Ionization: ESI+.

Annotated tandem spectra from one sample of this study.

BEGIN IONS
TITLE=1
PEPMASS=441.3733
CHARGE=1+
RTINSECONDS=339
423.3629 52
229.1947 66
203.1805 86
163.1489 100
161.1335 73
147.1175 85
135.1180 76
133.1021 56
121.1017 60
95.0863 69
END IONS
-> Ion formula C30H49O2+; adduct and structure open. Class: Prenol lipids. Confidence 1.00.
Peak assignments: 95.0863 C7H11+; 121.1017 C9H13+; 133.1021 C10H13+; 135.1180 C10H15+; 147.1175 C11H15+; 161.1335 C12H17+; 163.1489 C12H19+; 203.1805 C15H23+; 423.3629 C30H47O+ (H2O lost)

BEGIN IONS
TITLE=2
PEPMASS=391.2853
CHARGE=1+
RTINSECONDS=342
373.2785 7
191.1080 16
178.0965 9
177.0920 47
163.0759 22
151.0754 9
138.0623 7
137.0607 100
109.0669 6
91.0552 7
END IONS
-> Ion formula C24H39O4+; adduct and structure open. Confidence 0.99.
Peak assignments: 91.0552 C7H7+; 137.0607 C8H9O2+; 151.0754 C9H11O2+; 163.0759 C10H11O2+; 177.0920 C11H13O2+; 191.1080 C12H15O2+

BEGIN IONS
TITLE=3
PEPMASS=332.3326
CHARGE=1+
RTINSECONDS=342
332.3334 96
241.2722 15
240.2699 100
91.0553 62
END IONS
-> [M]+ of C23H42N: Benzyl-dimethyl-tetradecylammonium, CCCCCCCCCCCCCC[N+](C)(C)Cc1ccccc1, or an isomer much like it. Class: Benzene and substituted derivatives. Confidence 0.97.
Structure candidates for C23H42N [M]+, most likely first: Benzyl-dimethyl-tetradecylammonium, CCCCCCCCCCCCCC[N+](C)(C)Cc1ccccc1: 97%; other: 3%
Peak assignments: 91.0553 C7H7+; 240.2699 C16H34N+ (C7H8 lost); 332.3334 C23H42N+ (precursor)

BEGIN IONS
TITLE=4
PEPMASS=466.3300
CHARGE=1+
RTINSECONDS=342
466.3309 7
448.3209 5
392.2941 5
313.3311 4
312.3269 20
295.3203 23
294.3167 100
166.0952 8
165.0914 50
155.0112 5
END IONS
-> Likely formula C23H48NO6P ([M+H]+, ion C23H49NO6P+). Class: Glycerophospholipids. Confidence 0.94.
Structure candidates for C23H48NO6P [M+H]+, most likely first: CCCCCCCCC=CCCCCCCCCNCCOP(=O)(O)OCC(O)CO (in silico): 9%; other: 91%
Peak assignments: 155.0112 C3H8O5P+; 165.0914 C10H13O2+; 294.3167 C20H40N+; 312.3269 C20H42NO+; 392.2941 C20H43NO4P+ (C3H6O2 lost); 448.3209 C23H47NO5P+ (H2O lost); 466.3309 C23H49NO6P+ (precursor)

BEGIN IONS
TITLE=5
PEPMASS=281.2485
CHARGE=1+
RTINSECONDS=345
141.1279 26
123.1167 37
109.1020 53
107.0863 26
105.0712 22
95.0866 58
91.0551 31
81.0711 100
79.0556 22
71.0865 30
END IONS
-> Ion formula C18H33O2+; adduct and structure open. Class: Fatty Acyls. Confidence 1.00.
Peak assignments: 71.0865 C5H11+; 79.0556 C6H7+; 81.0711 C6H9+; 91.0551 C7H7+; 95.0866 C7H11+; 105.0712 C8H9+; 107.0863 C8H11+; 109.1020 C8H13+; 123.1167 C9H15+; 141.1279 C9H17O+

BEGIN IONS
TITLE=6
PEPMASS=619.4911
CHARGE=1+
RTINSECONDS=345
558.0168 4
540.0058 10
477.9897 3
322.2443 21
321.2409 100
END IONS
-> Ion formula C36H68NaO6+; adduct and structure open. Confidence 0.90.
Peak assignments: 321.2409 C18H34NaO3+

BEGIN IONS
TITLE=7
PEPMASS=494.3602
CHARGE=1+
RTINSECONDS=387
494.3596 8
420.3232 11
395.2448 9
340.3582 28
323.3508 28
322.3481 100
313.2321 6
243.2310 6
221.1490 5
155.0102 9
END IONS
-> [M+H]+ of LPE O-20:1, C25H52NO6P. Confidence 0.95.
Peak assignments: 322.3481 C22H44N+; 340.3582 C22H46NO+; 494.3596 C25H53NO6P+ (precursor)

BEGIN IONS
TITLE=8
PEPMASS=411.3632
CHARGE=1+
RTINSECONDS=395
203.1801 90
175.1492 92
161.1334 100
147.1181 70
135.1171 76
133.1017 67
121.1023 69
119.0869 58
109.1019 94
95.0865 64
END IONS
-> Likely formula C29H46O ([M+H]+, ion C29H47O+). Class: Prenol lipids. Confidence 0.83.
Structure candidates for C29H46O [M+H]+, most likely first: CC1(C)CCC2CCC3(C)C(=CCC4C5(C)CCC(=O)C(C)(C)C5CCC43C)C2C1: 29%; CC1CCC2(C)CCC3(C)C(=CCC4C5(C)CCC(=O)C(C)C5CCC43C)C2C1C: 3%; other: 68%
Peak assignments: 95.0865 C7H11+; 109.1019 C8H13+; 119.0869 C9H11+; 121.1023 C9H13+; 133.1017 C10H13+; 135.1171 C10H15+; 147.1181 C11H15+; 161.1334 C12H17+; 175.1492 C13H19+; 203.1801 C15H23+

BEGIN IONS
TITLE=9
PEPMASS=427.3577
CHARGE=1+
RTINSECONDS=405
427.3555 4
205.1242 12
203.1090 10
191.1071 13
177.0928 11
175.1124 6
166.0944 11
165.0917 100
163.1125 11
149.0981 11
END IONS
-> Ion formula C29H47O2+; adduct and structure open. Class: Prenol lipids. Confidence 0.94.
Structure candidates for C29H46O2 [M+H]+, most likely first: CC(C)=CCCC(C)=CCCC(C)CCCC1(C)CCc2c(C)c(O)c(C)c(C)c2O1: 48%; other: 52%
Peak assignments: 163.1125 C11H15O+; 165.0917 C10H13O2+; 175.1124 C12H15O+; 177.0928 C11H13O2+; 191.1071 C12H15O2+; 205.1242 C13H17O2+; 427.3555 C29H47O2+ (precursor)

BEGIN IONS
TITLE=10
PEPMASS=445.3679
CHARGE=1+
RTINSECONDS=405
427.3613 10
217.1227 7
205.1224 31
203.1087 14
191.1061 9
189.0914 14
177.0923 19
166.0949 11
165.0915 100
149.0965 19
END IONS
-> Ion formula C29H49O3+; adduct and structure open. Class: Prenol lipids. Confidence 1.00.
Structure candidates for C29H48O3 [M+H]+, most likely first: Cc1c(C)c2c(c(C)c1O)CC(=O)C(C)(CCCC(C)CCCC(C)CCCC(C)C)O2: 7%; Cc1c(C)c2c(c(C)c1O)CCC(C)(CCCC(C)CCCC(C)CCCC(C)C=O)O2 (in silico): 5%; other: 88%
Peak assignments: 149.0965 C10H13O+; 165.0915 C10H13O2+; 177.0923 C11H13O2+; 189.0914 C12H13O2+; 203.1087 C13H15O2+; 205.1224 C13H17O2+; 217.1227 C14H17O2+; 427.3613 C29H47O2+ (H2O lost)

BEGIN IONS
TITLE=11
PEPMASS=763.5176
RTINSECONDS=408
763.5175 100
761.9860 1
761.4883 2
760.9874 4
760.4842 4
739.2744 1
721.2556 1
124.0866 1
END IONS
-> No annotation.

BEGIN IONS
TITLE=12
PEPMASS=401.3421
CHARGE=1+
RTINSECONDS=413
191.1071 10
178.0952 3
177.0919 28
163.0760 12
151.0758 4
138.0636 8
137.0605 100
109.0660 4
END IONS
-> Ion formula C27H45O2+; adduct and structure open. Class: Prenol lipids. Confidence 0.99.
Peak assignments: 137.0605 C8H9O2+; 163.0760 C10H11O2+; 177.0919 C11H13O2+; 191.1071 C12H15O2+

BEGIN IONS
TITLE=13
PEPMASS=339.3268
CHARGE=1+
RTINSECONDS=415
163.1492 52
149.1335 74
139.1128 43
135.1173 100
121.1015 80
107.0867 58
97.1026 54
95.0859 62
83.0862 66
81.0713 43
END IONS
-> Likely formula C22H42O2 ([M+H]+, ion C22H43O2+). Confidence 0.74.
Peak assignments: 81.0713 C6H9+; 83.0862 C6H11+; 95.0859 C7H11+; 97.1026 C7H13+; 107.0867 C8H11+; 121.1015 C9H13+; 135.1173 C10H15+; 139.1128 C9H15O+; 149.1335 C11H17+; 163.1492 C12H19+

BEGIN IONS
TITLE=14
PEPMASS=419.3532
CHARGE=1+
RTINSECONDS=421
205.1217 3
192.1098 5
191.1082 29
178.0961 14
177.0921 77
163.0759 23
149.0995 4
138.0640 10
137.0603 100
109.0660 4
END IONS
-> Likely formula C27H46O3 ([M+H]+, ion C27H47O3+). Class: Prenol lipids. Confidence 0.97.
Structure candidates for C27H46O3 [M+H]+, most likely first: Cc1cc(O)cc2c1OC(C)(CCCC(C)CCCC(C)CCCC(C)CO)CC2: 49%; other: 51%
Peak assignments: 137.0603 C8H9O2+; 163.0759 C10H11O2+; 177.0921 C11H13O2+; 191.1082 C12H15O2+

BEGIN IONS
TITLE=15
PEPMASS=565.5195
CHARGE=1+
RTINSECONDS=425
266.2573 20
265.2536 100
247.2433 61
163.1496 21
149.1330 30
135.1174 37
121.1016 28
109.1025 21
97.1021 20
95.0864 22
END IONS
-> Ion formula C36H69O4+; adduct and structure open. Confidence 1.00.
Peak assignments: 95.0864 C7H11+; 97.1021 C7H13+; 109.1025 C8H13+; 121.1016 C9H13+; 135.1174 C10H15+; 149.1330 C11H17+; 163.1496 C12H19+; 247.2433 C18H31+; 265.2536 C18H33O+

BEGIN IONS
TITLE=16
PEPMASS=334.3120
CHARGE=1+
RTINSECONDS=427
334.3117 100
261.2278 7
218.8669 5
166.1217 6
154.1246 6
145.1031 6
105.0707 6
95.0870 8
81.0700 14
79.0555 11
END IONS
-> Ion formula C22H40NO+; adduct and structure open. Confidence 0.97.
Peak assignments: 79.0555 C6H7+; 81.0700 C6H9+; 95.0870 C7H11+; 105.0707 C8H9+; 334.3117 C22H40NO+ (precursor)

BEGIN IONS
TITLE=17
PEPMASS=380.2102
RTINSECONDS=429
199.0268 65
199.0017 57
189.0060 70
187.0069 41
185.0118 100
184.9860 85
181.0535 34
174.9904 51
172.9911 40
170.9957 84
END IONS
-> Not annotated.

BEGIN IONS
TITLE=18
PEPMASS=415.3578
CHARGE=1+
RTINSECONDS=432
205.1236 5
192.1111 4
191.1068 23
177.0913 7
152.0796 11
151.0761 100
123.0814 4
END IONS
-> Best ion formula, uncertain: C28H47O2+. Confidence 0.87.
Peak assignments: 123.0814 C8H11O+; 151.0761 C9H11O2+; 177.0913 C11H13O2+; 191.1068 C12H15O2+; 205.1236 C13H17O2+

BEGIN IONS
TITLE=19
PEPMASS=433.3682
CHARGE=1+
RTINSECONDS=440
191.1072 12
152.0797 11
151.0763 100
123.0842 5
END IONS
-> Likely formula C28H48O3 ([M+H]+, ion C28H49O3+). Class: Prenol lipids. Confidence 0.96.
Structure candidates for C28H48O3 [M+H]+, most likely first: 13'-Hydroxy-gamma-tocopherol, Cc1c(O)cc2c(c1C)OC(C)(CCCC(C)CCCC(C)CCCC(C)CO)CC2: 30%; Cc1cc(O)c(C)c2c1OC(C)(CCCC(C)CCCC(C)CCCC(C)CO)CC2 (in silico): 4%; other: 66%
Peak assignments: 151.0763 C9H11O2+; 191.1072 C12H15O2+

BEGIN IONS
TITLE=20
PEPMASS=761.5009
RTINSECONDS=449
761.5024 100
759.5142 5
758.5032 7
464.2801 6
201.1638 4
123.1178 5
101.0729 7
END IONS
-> No confident match or formula.

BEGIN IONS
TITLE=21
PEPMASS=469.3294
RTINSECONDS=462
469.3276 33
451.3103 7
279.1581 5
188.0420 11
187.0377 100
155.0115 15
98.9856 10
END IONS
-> Unassigned.

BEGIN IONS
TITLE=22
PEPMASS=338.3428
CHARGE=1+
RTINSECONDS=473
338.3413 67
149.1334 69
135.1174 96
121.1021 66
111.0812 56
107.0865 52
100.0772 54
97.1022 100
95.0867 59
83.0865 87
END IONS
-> [M+H]+ of FA 22:1 amide, C22H43NO; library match, given at the level the spectrum supports. (fatty acid amide).
Peak assignments: 83.0865 C6H11+; 95.0867 C7H11+; 97.1022 C7H13+; 100.0772 C5H10NO+; 107.0865 C8H11+; 111.0812 C7H11O+; 121.1021 C9H13+; 135.1174 C10H15+; 149.1334 C11H17+; 338.3413 C22H44NO+ (precursor)

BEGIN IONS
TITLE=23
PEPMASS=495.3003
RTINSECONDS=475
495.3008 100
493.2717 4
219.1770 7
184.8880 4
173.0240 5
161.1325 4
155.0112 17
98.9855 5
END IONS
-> Not annotated.

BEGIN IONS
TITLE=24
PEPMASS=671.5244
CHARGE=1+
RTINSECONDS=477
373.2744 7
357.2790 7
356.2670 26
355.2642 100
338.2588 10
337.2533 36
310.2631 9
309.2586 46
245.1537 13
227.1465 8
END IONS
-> [M+H]+ of C42H70O6. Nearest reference: *OC1CCC2(C)C(C1)CC(O)C1C2CC(O)C2(C)C(C(C)CCC(=O)O)CCC12 with * = one 18:2 acyl chain; the fit is partial.
Peak assignments: 245.1537 C16H21O2+; 337.2533 C24H33O+; 355.2642 C24H35O2+; 373.2744 C24H37O3+

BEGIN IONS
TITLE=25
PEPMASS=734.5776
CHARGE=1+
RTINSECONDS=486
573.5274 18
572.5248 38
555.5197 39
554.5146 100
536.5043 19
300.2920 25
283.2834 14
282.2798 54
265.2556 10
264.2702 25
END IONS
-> Likely formula C40H79NO10 ([M+H]+, ion C40H80NO10+). Class: Sphingolipids. Confidence 0.99.
Peak assignments: 264.2702 C18H34N+; 282.2798 C18H36NO+; 300.2920 C18H38NO2+; 536.5043 C34H66NO3+; 554.5146 C34H68NO4+

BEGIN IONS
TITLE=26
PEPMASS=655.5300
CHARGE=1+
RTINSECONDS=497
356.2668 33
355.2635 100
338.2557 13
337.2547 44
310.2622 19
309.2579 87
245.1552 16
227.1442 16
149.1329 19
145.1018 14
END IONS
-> Likely formula C42H70O5 ([M+H]+, ion C42H71O5+). Class: Steroids and steroid derivatives. Confidence 0.95.
Structure candidates for C42H70O5 [M+H]+, most likely first: 12-keto lithocholic acid-oleic acid, CCCCCCCCC=CCCCCCCCC(=O)OC1CCC2(C)C(CCC3C2CC(=O)C2(C)C(C(C)CCC(=O)O)CCC32)C1 (in silico): 19%; other: 81%
Peak assignments: 145.1018 C11H13+; 149.1329 C11H17+; 227.1442 C16H19O+; 245.1552 C16H21O2+; 309.2579 C23H33+; 337.2547 C24H33O+; 355.2635 C24H35O2+

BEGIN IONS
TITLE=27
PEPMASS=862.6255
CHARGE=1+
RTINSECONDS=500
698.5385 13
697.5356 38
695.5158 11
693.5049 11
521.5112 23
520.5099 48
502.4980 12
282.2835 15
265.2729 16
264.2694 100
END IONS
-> C46H87NO13, [M+H]+: Hex2Cer 18:1;O2/16:0 or an isomer (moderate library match). Double-bond positions are not determined. Compound class: dihexosylceramide.
Peak assignments: 264.2694 C18H34N+; 520.5099 C34H66NO2+

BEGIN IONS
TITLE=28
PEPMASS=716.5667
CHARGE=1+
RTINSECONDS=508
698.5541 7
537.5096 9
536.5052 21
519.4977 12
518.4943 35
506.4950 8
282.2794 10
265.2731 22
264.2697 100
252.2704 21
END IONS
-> Likely formula C40H77NO9 ([M+H]+, ion C40H78NO9+). Class: Sphingolipids. Confidence 1.00.
Peak assignments: 252.2704 C17H34N+; 264.2697 C18H34N+; 282.2794 C18H36NO+; 506.4950 C33H64NO2+; 518.4943 C34H64NO2+; 536.5052 C34H66NO3+

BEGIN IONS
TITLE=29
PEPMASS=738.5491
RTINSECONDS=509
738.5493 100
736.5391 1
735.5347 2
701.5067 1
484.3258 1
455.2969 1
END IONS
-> No confident match or formula.

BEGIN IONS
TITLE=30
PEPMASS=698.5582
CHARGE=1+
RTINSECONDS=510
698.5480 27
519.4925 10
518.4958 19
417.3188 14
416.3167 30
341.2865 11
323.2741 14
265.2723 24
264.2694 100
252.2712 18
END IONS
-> HexCer 18:1;O2/16:1, C40H75NO8, [M+H]+; hexosylceramide by its class-specific fragments. Double-bond positions are not determined.
Peak assignments: 252.2712 C17H34N+; 264.2694 C18H34N+; 323.2741 C24H35+; 341.2865 C24H37O+; 518.4958 C34H64NO2+

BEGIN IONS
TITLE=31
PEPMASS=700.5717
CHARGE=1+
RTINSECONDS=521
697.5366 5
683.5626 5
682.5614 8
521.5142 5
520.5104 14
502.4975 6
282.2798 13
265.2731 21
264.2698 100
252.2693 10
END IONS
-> Head-group and chain ions give hexosylceramide: HexCer 18:1;O2/16:0, C40H77NO8, [M+H]+. Double-bond positions are not determined.
Peak assignments: 252.2693 C17H34N+; 264.2698 C18H34N+; 282.2798 C18H36NO+; 520.5104 C34H66NO2+

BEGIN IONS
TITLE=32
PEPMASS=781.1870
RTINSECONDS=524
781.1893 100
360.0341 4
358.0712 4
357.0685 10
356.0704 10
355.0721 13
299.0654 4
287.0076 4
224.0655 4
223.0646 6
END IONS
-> Unknown.

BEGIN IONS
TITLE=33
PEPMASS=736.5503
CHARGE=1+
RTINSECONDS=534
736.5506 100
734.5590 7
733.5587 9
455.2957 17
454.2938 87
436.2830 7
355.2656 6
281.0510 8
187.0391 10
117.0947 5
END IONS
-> Likely formula C44H75NO6 ([M+Na]+, ion C44H75NNaO6+). Class: Steroids and steroid derivatives. Confidence 0.91.
Structure candidates for C44H75NO6 [M+Na]+, most likely first: CCCCCCCCC=CCCCCCCCC(=O)OC1CCC2(C)C(CCC3C2CC(O)C2(C)C(C(C)CCC(=O)NCC(=O)O)CCC32)C1 (in silico): 8%; CCCCCCCCC=CCCCCCCCC(=O)OC1CC2C(CCC3CC(O)CCC32C)C2CCC(C(C)CCC(=O)NCC(=O)O)C12C (in silico): 5%; CCCCCCCCC=CCCCCCCCC(=O)OC1CC2CC(O)CCC2(C)C2CCC3(C)C(C(C)CCC(=O)NCC(=O)O)CCC3C12 (in silico): 3%; other: 84%
Peak assignments: 187.0391 C11H7O3+; 355.2656 C24H35O2+; 436.2830 C26H39NNaO3+; 454.2938 C26H41NNaO4+; 736.5506 C44H75NNaO6+ (precursor)

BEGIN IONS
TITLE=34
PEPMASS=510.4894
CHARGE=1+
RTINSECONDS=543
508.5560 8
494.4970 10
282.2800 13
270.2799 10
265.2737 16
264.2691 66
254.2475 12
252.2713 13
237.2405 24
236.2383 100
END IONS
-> [M+H]+ of Cer 32:1;O2, C32H63NO3 (rule-based lipid annotation). Only the total of carbons and double bonds is known.
Peak assignments: 236.2383 C16H30N+; 252.2713 C17H34N+; 264.2691 C18H34N+; 270.2799 C17H36NO+; 282.2800 C18H36NO+

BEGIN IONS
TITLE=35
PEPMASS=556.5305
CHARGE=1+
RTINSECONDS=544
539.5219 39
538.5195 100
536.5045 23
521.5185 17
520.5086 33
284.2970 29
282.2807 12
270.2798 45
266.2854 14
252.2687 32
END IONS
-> Likely formula C34H69NO4 ([M+H]+, ion C34H70NO4+). Class: Sphingolipids. Confidence 0.96.
Peak assignments: 252.2687 C17H34N+; 266.2854 C18H36N+; 270.2798 C17H36NO+; 282.2807 C18H36NO+; 284.2970 C18H38NO+; 538.5195 C34H68NO3+ (H2O lost)

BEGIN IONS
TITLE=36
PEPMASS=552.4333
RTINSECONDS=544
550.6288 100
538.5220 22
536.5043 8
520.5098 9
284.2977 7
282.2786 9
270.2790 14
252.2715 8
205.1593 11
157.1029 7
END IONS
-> Unknown.

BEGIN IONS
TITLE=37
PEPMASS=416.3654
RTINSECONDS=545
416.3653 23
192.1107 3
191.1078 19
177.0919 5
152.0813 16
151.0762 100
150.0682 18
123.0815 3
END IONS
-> Not annotated.

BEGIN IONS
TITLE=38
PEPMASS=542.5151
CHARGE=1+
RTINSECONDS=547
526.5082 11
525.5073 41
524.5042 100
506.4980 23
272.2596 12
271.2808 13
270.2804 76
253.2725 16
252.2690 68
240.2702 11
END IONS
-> Likely formula C33H67NO4 ([M+H]+, ion C33H68NO4+). Confidence 0.97.
Peak assignments: 240.2702 C16H34N+; 252.2690 C17H34N+; 270.2804 C17H36NO+; 272.2596 C16H34NO2+; 506.4980 C33H64NO2+ (2 H2O lost); 524.5042 C33H66NO3+ (H2O lost)
